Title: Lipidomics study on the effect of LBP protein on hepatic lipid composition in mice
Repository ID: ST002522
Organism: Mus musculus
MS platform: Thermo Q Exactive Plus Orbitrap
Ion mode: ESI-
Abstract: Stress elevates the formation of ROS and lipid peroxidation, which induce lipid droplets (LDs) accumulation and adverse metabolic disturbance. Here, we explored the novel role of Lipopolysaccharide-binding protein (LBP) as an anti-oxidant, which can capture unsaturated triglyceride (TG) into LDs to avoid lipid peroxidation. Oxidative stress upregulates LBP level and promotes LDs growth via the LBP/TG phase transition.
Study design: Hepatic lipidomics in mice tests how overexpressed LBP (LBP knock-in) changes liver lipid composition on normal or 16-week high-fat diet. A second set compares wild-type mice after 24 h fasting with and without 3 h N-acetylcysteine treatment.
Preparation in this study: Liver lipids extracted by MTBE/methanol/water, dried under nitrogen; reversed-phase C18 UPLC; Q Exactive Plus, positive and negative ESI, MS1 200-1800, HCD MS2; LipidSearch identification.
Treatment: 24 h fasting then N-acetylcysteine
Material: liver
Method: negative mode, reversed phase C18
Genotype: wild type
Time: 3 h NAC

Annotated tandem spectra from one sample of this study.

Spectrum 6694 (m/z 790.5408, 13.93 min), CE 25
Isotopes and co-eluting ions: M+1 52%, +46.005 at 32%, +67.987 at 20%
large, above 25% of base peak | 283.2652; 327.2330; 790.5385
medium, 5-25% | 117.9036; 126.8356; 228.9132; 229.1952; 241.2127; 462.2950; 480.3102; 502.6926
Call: C45H77NO8P-; most likely C45H78NO8P as [M-H]-. No structure assigned. (p = 0.96).
Peaks:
- 790.5385: precursor
- 327.2330: C22H31O2-
- 229.1952: C17H25-

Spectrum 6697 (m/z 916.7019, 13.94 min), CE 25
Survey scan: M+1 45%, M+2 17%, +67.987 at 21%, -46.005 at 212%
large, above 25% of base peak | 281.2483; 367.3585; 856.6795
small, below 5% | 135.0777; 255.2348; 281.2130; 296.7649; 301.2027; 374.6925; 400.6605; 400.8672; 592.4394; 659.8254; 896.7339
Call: Fragments are those of a phosphatidylcholine. Mass fits PC 18:1_24:0, C50H98NO8P, as [M+HCOO]-. Double-bond positions are not determined.
Peaks:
- 856.6795: C49H95NO8P- (C2H4O2 lost)
- 367.3585: C24H47O2-
- 281.2483: C18H33O2-

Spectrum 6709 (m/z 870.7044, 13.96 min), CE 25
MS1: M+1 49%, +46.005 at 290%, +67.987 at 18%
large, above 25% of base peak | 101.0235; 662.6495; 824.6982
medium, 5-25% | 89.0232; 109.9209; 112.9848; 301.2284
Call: Composition C50H96NO10-; not identified further. (p = 0.99).
Peaks:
- 824.6982: C49H94NO8- (CH2O2 lost)
- 101.0235: C4H5O3-
